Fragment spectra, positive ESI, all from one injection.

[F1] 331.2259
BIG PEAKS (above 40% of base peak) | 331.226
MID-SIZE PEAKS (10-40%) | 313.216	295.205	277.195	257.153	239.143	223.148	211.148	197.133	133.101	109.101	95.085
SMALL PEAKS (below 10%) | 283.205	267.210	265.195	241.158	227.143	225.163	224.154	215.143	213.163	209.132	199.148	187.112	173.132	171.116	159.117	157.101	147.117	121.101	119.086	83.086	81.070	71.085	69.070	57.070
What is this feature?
Composition C21H31O3+; not identified further. Confidence 1.00. Elutes at 7 s.

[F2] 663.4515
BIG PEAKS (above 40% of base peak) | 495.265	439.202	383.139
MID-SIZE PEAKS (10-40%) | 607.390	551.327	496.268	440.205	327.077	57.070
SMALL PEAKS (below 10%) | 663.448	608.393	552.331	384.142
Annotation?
[M+H]+, C42H63O4P, CC(C)(C)c1ccc(OP(=O)(Oc2ccc(C(C)(C)C)cc2C(C)(C)C)Oc2ccc(C(C)(C)C)cc2C(C)(C)C)c(C(C)(C)C)c1, Tris(2,4-di-tert-butylphenyl)phosphate [level 2]. Class: Organic phosphoric acids and derivatives. Elutes at 7 s.

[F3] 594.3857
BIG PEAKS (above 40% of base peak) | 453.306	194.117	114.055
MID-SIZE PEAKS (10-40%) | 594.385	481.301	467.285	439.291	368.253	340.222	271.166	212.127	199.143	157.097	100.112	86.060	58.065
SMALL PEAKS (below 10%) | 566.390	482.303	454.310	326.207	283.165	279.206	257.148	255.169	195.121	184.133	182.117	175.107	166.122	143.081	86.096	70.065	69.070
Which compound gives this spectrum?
Assigned ions: 453.306 C23H41N4O5+, 194.117 C11H16NO2+, 157.097 C7H13N2O2+, 114.055 C5H8NO2+. C30H51N5O7, [M+H]+: Destruxin B or an isomer (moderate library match). CCC(C)C1NC(=O)C2CCCN2C(=O)C(CC(C)C)OC(=O)CCNC(=O)C(C)N(C)C(=O)C(C(C)C)N(C)C1=O. Belongs to Organic acids and derivatives / Peptidomimetics. Elutes at 7 s.

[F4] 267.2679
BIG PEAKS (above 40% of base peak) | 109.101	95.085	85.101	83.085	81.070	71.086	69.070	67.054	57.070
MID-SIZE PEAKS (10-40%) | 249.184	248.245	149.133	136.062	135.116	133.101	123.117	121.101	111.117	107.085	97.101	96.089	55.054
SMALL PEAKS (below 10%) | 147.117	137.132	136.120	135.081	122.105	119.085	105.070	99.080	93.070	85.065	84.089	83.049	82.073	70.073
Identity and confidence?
Main product ions: 95.085 C7H11+, 81.070 C6H9+, 71.086 C5H11+, 57.070 C4H9+. Composition C18H35O+; not identified further. Likely class: Fatty Acyls. Confidence 1.00. Elutes at 7 s.

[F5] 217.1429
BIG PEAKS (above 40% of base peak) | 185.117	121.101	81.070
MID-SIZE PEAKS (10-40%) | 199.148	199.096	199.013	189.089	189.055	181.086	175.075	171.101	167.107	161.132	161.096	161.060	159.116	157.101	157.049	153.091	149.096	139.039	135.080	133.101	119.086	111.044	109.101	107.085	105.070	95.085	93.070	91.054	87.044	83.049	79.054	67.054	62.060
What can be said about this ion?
Peaks explained: 185.117 C10H17O3+, 167.107 C10H15O2+, 81.070 C6H9+. C11H21O4+; most likely C11H20O4 as [M+H]+. No structure assigned. Confidence 0.92. Elutes at 8 s.

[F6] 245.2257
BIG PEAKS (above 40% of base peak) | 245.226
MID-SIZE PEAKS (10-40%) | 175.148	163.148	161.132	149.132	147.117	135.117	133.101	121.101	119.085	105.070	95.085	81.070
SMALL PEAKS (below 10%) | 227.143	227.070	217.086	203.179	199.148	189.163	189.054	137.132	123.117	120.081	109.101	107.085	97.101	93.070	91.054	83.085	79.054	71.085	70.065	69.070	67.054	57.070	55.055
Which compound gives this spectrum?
Peaks explained: 147.117 C11H15+, 133.101 C10H13+. The ion is best explained as C18H29+. Elutes at 8 s.

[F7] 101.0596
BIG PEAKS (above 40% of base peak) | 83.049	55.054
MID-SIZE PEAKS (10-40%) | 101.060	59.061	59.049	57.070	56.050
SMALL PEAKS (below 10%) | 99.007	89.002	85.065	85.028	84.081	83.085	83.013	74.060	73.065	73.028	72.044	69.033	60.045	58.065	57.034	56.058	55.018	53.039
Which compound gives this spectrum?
Main product ions: 83.049 C5H7O+, 59.049 C3H7O+, 57.070 C4H9+, 55.054 C4H7+. Composition C5H9O2+; not identified further. Likely class: Lactones. Confidence 1.00. Elutes at 8 s.

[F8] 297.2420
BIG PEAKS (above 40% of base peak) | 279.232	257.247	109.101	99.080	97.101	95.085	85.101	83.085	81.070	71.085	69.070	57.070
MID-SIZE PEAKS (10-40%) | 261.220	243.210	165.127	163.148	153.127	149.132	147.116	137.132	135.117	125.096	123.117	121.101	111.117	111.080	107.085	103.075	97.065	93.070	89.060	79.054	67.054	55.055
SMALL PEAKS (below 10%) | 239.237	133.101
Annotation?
Composition C18H33O3+; not identified further. May be an in-source fragment. Confidence 1.00. Elutes at 9 s.

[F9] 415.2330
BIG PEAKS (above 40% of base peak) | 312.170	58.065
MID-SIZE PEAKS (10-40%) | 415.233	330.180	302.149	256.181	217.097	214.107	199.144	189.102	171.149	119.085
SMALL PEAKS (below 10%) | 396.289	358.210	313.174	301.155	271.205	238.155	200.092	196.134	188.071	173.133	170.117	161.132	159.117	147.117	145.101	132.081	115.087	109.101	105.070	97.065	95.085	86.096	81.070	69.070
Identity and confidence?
Peaks explained: 312.170 C18H22N3O2+, 256.181 C16H22N3+, 171.149 C9H19N2O+, 58.065 C3H8N+. [M+H]+ of C22H30N4O4. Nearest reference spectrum Tentoxin, CC(C)CC1NC(=O)C(C)N(C)C(=O)CNC(=O)C(=Cc2ccccc2)N(C)C1=O; the fit is partial, so an isomer is as likely. Class: Organic acids and derivatives / Carboxylic acids and derivatives. Elutes at 9 s.

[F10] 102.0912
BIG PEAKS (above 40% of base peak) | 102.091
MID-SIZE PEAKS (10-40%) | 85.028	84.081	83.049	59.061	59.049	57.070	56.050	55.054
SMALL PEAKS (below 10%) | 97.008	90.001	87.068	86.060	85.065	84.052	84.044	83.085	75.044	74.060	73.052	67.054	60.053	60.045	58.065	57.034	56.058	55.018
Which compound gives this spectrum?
Fragments: 84.081 C5H10N+, 57.070 C4H9+, 56.050 C3H6N+, 55.054 C4H7+. Composition C5H12NO+; not identified further. Confidence 1.00. Elutes at 9 s.

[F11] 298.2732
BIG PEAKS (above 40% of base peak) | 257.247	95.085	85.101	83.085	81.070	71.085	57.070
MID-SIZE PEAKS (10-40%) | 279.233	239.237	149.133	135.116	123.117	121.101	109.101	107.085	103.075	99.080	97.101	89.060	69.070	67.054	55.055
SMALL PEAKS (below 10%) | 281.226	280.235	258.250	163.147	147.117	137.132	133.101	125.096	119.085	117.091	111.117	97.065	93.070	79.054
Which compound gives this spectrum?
Fragment formulas: 71.085 C5H11+, 57.070 C4H9+. Composition C18H36NO2+; not identified further. Confidence 1.00. Elutes at 9 s.

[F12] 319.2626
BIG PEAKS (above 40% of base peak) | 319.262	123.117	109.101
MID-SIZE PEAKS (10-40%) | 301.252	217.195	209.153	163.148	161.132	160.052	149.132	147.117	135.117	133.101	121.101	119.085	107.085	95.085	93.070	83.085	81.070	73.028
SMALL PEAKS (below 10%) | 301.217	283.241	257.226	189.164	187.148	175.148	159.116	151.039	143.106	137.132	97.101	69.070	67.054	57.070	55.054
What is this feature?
Peaks explained: 123.117 C9H15+, 109.101 C8H13+, 95.085 C7H11+. Composition C21H35O2+; not identified further. Confidence 1.00. Elutes at 9 s.

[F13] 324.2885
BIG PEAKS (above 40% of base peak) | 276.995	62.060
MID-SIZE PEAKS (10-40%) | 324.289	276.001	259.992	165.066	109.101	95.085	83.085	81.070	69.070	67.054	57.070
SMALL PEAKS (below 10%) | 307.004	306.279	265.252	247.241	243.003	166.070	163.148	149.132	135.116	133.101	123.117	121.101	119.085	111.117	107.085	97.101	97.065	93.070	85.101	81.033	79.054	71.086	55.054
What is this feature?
Assigned ions: 109.101 C8H13+, 95.085 C7H11+, 83.085 C6H11+, 81.070 C6H9+, 69.070 C5H9+, 62.060 C2H8NO+. NAE 18:2, C20H37NO2, [M+H]+; N-acylethanolamine by its class-specific fragments. Elutes at 10 s.

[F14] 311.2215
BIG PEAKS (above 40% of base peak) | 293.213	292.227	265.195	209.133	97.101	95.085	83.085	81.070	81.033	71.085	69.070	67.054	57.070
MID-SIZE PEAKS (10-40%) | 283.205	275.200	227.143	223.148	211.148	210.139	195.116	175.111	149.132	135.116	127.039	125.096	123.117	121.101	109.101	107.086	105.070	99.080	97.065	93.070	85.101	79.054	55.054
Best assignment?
Composition C18H31O4+; not identified further. Confidence 1.00. Elutes at 10 s.

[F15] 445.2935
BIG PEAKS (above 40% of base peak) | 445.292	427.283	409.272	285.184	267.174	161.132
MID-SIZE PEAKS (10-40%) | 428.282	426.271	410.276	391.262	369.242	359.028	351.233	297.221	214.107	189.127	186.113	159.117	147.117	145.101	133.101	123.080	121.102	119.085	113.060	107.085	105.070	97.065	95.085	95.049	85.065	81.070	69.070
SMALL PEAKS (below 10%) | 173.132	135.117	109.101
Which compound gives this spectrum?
Fragment formulas: 427.283 C27H39O4+, 409.272 C27H37O3+, 285.184 C19H25O2+, 267.174 C19H23O+, 161.132 C12H17+, 105.070 C8H9+. Composition C27H41O5+; not identified further. Confidence 1.00. Elutes at 11 s.

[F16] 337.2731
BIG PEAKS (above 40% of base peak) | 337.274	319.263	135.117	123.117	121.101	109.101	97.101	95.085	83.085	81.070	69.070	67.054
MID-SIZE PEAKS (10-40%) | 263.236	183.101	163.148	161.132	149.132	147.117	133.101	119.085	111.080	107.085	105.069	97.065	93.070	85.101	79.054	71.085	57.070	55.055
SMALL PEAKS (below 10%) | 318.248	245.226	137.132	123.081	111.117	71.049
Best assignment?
Peaks explained: 95.085 C7H11+, 81.070 C6H9+, 69.070 C5H9+. Composition C21H37O3+; not identified further. Confidence 1.00. Elutes at 11 s.

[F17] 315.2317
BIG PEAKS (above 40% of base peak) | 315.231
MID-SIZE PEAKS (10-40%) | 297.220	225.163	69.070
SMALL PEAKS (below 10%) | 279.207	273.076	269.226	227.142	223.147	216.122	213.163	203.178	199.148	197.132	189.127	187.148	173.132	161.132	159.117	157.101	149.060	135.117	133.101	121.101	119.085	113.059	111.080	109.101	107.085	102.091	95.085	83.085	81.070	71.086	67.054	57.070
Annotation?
Assigned ions: 297.220 C21H29O+, 225.163 C17H21+, 149.060 C9H9O2+, 111.080 C7H11O+, 95.085 C7H11+, 69.070 C5H9+. Composition C21H31O2+; not identified further. Confidence 1.00. Elutes at 11 s.

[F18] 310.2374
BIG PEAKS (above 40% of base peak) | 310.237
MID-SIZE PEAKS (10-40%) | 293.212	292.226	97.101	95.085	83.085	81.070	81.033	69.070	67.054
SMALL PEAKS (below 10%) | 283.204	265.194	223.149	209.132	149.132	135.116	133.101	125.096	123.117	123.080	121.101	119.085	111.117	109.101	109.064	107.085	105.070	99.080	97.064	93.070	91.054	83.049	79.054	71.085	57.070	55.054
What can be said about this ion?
Main product ions: 292.226 C18H30NO2+, 81.070 C6H9+, 67.054 C5H7+. Composition C18H32NO3+; not identified further. Confidence 1.00. Elutes at 11 s.

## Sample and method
Organism or sample type: Alternaria
Mass spectrometer: Q Exactive
Sample: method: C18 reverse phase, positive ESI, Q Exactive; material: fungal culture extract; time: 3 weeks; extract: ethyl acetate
Study: Chemical and Genetic Fungal Diversity
Accession: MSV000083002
